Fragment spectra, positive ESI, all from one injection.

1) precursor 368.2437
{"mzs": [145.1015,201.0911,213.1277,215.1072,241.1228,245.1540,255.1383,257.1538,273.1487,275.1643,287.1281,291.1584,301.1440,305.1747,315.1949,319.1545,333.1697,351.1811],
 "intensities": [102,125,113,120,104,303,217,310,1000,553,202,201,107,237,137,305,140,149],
 "label": ["","C13H13O2+","","","","","C17H19O2+","C17H21O2+","C17H21O3+ loss of C3H13NO2","C17H23O3+ loss of C3H11NO2","","","","C18H25O4+ loss of C2H9NO","C20H27O3+ loss of 2 H2O + NH3","","",""]}
Assignment: C20H34NO5+; most likely C20H30O5 as [M+NH4]+. No structure assigned. Estimated probability 0.93. Eluted at 8.1 min.

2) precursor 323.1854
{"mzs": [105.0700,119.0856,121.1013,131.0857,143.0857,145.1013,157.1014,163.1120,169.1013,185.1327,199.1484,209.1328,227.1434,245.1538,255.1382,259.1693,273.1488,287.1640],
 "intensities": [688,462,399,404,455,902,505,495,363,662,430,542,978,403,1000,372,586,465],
 "label": ["C8H9+","C9H11+","C9H13+","C10H11+","C11H11+","","C12H13+","","C13H13+","C14H17+","C15H19+","C16H17+","C16H19O+ loss of C2H8O4","C16H21O2+ loss of C2H6O3","C17H19O2+ loss of CH8O3","C17H23O2+ loss of CH2O2 + H2O","C17H21O3+ loss of CH6O2","C18H23O3+ loss of 2 H2O"]}
Assignment: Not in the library, but it fragments like a known compound (COC(=O)C1=CC(O)C23OC1CC2(C)CCC(C(C)C)O3) offset by +26.0157 = +C2H2. (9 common, 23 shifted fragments) Ion C18H27O5+, neutral C18H26O5. The link is tentative. Eluted at 7.8 min.

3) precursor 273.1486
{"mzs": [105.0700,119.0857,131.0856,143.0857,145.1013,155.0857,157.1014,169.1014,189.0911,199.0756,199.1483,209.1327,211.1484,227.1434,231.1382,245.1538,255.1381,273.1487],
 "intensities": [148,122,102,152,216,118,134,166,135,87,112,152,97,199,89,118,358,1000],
 "label": ["C8H9+","C9H11+","C10H11+","C11H11+","","C12H11+","C12H13+","C13H13+","C12H13O2+ loss of C5H8O","C13H11O2+ loss of C4H10O","","","","C16H19O+ loss of CH2O2","C15H19O2+ loss of C2H2O","C16H21O2+ loss of CO","C17H19O2+ loss of H2O","C17H21O3+ precursor"]}
Assignment: Level 3: related to the [M+H-H2O]+ ion of parthenolide, C=C1C(=O)OC2C1CCC(C)=CCCC1(C)OC21, with +C2H2O (+42.0106 Da). 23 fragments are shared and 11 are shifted. That gives C17H21O3+. The formula is firmer than the structure. May be an in-source fragment of scan 1. Eluted at 8.1 min.

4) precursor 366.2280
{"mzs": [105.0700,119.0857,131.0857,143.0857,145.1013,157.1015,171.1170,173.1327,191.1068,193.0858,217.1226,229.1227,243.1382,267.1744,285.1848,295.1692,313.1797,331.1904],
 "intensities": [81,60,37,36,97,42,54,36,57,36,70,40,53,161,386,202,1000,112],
 "label": ["C8H9+","C9H11+","","","","C12H13+","C13H15+","","C12H15O2+","","C14H17O2+","","","C19H23O+ loss of CH9NO4","C19H25O2+ loss of CH7NO3","C20H23O2+ loss of H9NO3","C20H25O3+ loss of 2 H2O + NH3","C20H27O4+ loss of H2O + NH3"]}
Assignment: C20H32NO5+; most likely C20H28O5 as [M+NH4]+. No structure assigned. Estimated probability 1.00. Eluted at 8.4 min.

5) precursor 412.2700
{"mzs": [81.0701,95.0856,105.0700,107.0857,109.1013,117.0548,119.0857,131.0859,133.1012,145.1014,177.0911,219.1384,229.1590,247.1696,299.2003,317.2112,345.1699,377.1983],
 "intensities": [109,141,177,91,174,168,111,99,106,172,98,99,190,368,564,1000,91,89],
 "label": ["C6H9+","C7H11+","C8H9+","C8H11+","C8H13+","C5H9O3+","C9H11+","C10H11+","C10H13+","","C11H13O2+","C14H19O2+","","C16H23O2+","C20H27O2+","C20H29O3+ loss of C2H9NO3","",""]}
Assignment: C22H38NO6+; most likely C22H34O6 as [M+NH4]+. No structure assigned. Class: Prenol lipids. Estimated probability 0.99. Eluted at 8.2 min.

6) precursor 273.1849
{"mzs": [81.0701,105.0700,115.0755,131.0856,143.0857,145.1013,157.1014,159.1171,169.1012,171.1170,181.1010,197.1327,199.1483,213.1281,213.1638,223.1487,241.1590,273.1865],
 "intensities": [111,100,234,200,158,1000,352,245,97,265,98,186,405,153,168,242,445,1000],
 "label": ["C6H9+","C8H9+","C6H11O2+","C10H11+","C11H11+","","C12H13+","C12H15+","C13H13+","C13H15+","","C15H17+ loss of C3H8O2","C15H19+ loss of C3H6O2","C15H17O+ loss of C3H8O","C16H21+ loss of C2H4O2","C17H19+ loss of CH6O2","C17H21O+ loss of CH4O","C18H25O2+ precursor"]}
Assignment: Composition C18H25O2+; not identified further. Estimated probability 0.96. Eluted at 8.2 min.

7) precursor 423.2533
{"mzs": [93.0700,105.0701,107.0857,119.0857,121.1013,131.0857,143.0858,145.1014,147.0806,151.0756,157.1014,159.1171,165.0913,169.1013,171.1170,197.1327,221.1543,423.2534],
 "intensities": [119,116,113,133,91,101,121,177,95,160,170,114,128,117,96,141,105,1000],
 "label": ["C7H9+","C8H9+","C8H11+","C9H11+","C9H13+","C10H11+","C11H11+","","C10H11O+","C9H11O2+","C12H13+","C12H15+","C10H13O2+","C13H13+","C13H15+","C15H17+","C14H21O2+","C27H35O4+ precursor"]}
Assignment: Composition C27H35O4+; not identified further. Estimated probability 0.97. Eluted at 8.1 min.

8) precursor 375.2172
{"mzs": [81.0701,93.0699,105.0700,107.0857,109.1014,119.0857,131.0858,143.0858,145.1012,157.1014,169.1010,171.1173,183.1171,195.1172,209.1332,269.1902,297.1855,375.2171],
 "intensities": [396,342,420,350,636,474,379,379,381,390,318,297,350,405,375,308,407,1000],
 "label": ["C6H9+","C7H9+","C8H9+","C8H11+","C8H13+","C9H11+","C10H11+","C11H11+","","C12H13+","C13H13+","C13H15+","C14H15+","C15H15+","C16H17+","C19H25O+","C20H25O2+ loss of C2H6O3","C22H31O5+ precursor"]}
Assignment: Composition C22H31O5+; not identified further. Estimated probability 1.00. Eluted at 8.0 min.

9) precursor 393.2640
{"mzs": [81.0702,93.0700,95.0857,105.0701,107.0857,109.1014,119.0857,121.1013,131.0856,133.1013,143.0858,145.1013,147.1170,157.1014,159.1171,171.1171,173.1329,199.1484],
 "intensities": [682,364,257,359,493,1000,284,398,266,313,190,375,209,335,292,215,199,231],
 "label": ["C6H9+","C7H9+","C7H11+","C8H9+","C8H11+","C8H13+","C9H11+","C9H13+","C10H11+","C10H13+","C11H11+","","C11H15+","C12H13+","C12H15+","C13H15+","C13H17+","C15H19+"]}
Assignment: C23H37O5+; most likely C23H36O5 as [M+H]+. No structure assigned. Estimated probability 0.95. Eluted at 8.2 min.

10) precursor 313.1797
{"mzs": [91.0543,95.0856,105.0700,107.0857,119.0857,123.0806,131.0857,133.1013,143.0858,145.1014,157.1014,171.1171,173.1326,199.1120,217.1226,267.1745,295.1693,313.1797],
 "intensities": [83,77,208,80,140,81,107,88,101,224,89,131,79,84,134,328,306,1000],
 "label": ["C7H7+","C7H11+","C8H9+","C8H11+","C9H11+","C8H11O+","C10H11+","C10H13+","C11H11+","","C12H13+","C13H15+","C13H17+","C14H15O+","C14H17O2+ loss of C6H8O","C19H23O+ loss of CH2O2","C20H23O2+ loss of H2O","C20H25O3+ precursor"]}
Assignment: Composition C20H25O3+; not identified further. Estimated probability 1.00. May be an in-source fragment of scan 4. Eluted at 8.4 min.

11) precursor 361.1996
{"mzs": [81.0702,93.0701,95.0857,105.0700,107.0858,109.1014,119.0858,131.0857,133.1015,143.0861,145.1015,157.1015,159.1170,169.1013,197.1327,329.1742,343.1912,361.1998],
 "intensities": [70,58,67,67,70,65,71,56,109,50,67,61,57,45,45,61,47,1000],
 "label": ["C6H9+","C7H9+","C7H11+","C8H9+","C8H11+","C8H13+","C9H11+","C10H11+","C10H13+","C11H11+","","C12H13+","C12H15+","C13H13+","C15H17+","C20H25O4+ loss of CH4O","C21H27O4+ loss of H2O","C21H29O5+ precursor"]}
Assignment: Composition C21H29O5+; not identified further. Estimated probability 1.00. Eluted at 8.3 min.

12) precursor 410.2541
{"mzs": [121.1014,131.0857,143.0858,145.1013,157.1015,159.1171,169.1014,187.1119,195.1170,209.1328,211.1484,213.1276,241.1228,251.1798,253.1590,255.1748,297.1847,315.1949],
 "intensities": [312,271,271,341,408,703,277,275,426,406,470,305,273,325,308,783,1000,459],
 "label": ["C9H13+","C10H11+","C11H11+","","C12H13+","C12H15+","C13H13+","C13H15O+","C15H15+","C16H17+","C16H19+","C15H17O+","","C19H23+","","","C20H25O2+","C20H27O3+ loss of C2H9NO3"]}
Assignment: C22H36NO6+; most likely C22H32O6 as [M+NH4]+. No structure assigned. Estimated probability 0.99. Eluted at 8.1 min.

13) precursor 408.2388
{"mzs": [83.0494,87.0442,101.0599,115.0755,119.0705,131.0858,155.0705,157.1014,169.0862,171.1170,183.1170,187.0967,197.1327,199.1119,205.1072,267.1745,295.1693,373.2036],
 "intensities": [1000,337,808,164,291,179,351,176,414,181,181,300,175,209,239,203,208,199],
 "label": ["C5H7O+","C4H7O2+","C5H9O2+","C6H11O2+","C5H11O3+","C10H11+","C8H11O3+","C12H13+","C9H13O3+","C13H15+","C14H15+","C9H15O4+","C15H17+","C14H15O+","C9H17O5+","C19H23O+","C20H23O2+",""]}
Assignment: C22H34NO6+; most likely C22H30O6 as [M+NH4]+. No structure assigned. Estimated probability 0.98. Eluted at 8.2 min.

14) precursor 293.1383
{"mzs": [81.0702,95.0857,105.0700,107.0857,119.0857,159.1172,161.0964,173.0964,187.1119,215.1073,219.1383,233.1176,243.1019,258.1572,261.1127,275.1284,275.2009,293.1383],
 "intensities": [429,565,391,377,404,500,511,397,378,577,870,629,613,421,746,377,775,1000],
 "label": ["C6H9+","C7H11+","C8H9+","C8H11+","C9H11+","C12H15+","C11H13O+","C12H13O+","C13H15O+","C14H15O2+ loss of C2H6O3","C14H19O2+ loss of C2H2O3","C14H17O3+ loss of C2H4O2","C15H15O3+ loss of CH6O2","","C15H17O4+ loss of CH4O","C16H19O4+ loss of H2O","","C16H21O5+ precursor"]}
Assignment: Composition C16H21O5+; not identified further. Estimated probability 1.00. Eluted at 8.2 min.

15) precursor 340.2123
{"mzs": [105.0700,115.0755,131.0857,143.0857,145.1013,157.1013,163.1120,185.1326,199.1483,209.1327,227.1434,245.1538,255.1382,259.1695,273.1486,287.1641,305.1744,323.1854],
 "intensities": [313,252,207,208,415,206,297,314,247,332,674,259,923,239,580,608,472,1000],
 "label": ["C8H9+","C6H11O2+","C10H11+","C11H11+","","C12H13+","C11H15O+","C14H17+","C15H19+","C16H17+","C16H19O+","C16H21O2+ loss of C2H9NO3","C17H19O2+ loss of CH11NO3","C17H23O2+ loss of CH7NO3","C17H21O3+ loss of CH9NO2","C18H23O3+ loss of 2 H2O + NH3","C18H25O4+ loss of H2O + NH3","C18H27O5+ loss of NH3"]}
Assignment: C18H30NO5+; most likely C18H26O5 as [M+NH4]+. No structure assigned. Estimated probability 0.96. Eluted at 7.8 min.

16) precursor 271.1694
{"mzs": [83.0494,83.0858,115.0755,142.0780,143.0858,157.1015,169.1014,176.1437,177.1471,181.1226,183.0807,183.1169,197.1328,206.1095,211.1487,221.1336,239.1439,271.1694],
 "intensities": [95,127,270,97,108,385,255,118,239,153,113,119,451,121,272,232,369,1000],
 "label": ["C5H7O+","C6H11+","C6H11O2+","C11H10+•","C11H11+","C12H13+","C13H13+","","","C11H17O2+ loss of C7H6","C13H11O+ loss of C5H12O","C14H15+ loss of C4H8O2","C15H17+ loss of C3H6O2","C16H14+•","C16H19+ loss of C2H4O2","C17H17+ loss of CH6O2","C17H19O+ loss of CH4O","C18H23O2+ precursor"]}
Assignment: Composition C18H23O2+; not identified further. Estimated probability 1.00. Eluted at 7.7 min.

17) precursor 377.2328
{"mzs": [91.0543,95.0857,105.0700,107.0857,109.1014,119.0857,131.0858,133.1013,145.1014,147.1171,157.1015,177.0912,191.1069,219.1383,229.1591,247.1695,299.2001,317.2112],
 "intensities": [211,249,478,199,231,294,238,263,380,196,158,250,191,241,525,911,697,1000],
 "label": ["C7H7+","C7H11+","C8H9+","C8H11+","C8H13+","C9H11+","C10H11+","C10H13+","","C11H15+","C12H13+","C11H13O2+","C12H15O2+","C14H19O2+","C16H21O+","C16H23O2+","C20H27O2+ loss of C2H6O3","C20H29O3+ loss of C2H4O2"]}
Assignment: Composition C22H33O5+; not identified further. Estimated probability 1.00. Eluted at 8.2 min.

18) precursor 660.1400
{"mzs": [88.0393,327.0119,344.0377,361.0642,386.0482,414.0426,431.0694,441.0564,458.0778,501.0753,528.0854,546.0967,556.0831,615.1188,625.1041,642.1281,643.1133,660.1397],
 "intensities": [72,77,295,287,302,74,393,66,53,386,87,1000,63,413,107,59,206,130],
 "label": ["C3H6NO2+","","","","","","","","","","","","C26H12F2N7O6+","C28H17F2N8O7+ loss of CH3NO","C29H15F2N8O7+ loss of H2O + NH3","C29H18F2N9O7+ loss of H2O","C29H17F2N8O8+ loss of NH3","C29H20F2N9O8+ precursor"]}
Assignment: Precursor ion composition C29H20F2N9O8+; no structure assigned. Eluted at 7.9 min.

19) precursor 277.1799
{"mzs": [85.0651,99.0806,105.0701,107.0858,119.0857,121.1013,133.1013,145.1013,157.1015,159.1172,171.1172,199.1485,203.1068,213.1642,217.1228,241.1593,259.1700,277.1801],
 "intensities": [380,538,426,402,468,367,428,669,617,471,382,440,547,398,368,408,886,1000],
 "label": ["","","C8H9+","C8H11+","C9H11+","C9H13+","C10H13+","","C12H13+","C12H15+","C13H15+","C15H19+ loss of C2H6O3","","C16H21+ loss of CH2O2 + H2O","","C17H21O+ loss of 2 H2O","C17H23O2+ loss of H2O","C17H25O3+ precursor"]}
Assignment: Level 3: related to the [M+H]+ ion of (5alpha)-Estrane-3,17-dione, CC12CCC3C4CCC(=O)CC4CCC3C1CCC2=O, with +O -CH2 (+1.9793 Da). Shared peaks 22, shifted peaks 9. So [M+H]+ of C17H24O3. The link is tentative. Eluted at 8.2 min.

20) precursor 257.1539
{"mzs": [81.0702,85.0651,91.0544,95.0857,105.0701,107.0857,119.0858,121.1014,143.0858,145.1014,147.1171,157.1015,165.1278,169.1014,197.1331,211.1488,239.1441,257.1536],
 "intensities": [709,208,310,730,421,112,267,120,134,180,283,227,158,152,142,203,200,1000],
 "label": ["C6H9+","C5H9O+","C7H7+","C7H11+","C8H9+","C8H11+","C9H11+","C9H13+","C11H11+","","C11H15+","C12H13+","C11H17O+ loss of C6H4O","C13H13+ loss of C4H8O2","C15H17+ loss of C2H4O2","C16H19+ loss of CH2O2","C17H19O+ loss of H2O","C17H21O2+ precursor"]}
Assignment: Composition C17H21O2+; not identified further. Estimated probability 1.00. Eluted at 8.3 min.

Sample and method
Source given for the study: environmental samples
MS platform: Q Exactive
Setting: coral reef, Moorea
Material: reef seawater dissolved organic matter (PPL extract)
Extract: solid-phase extraction (PPL)
Study: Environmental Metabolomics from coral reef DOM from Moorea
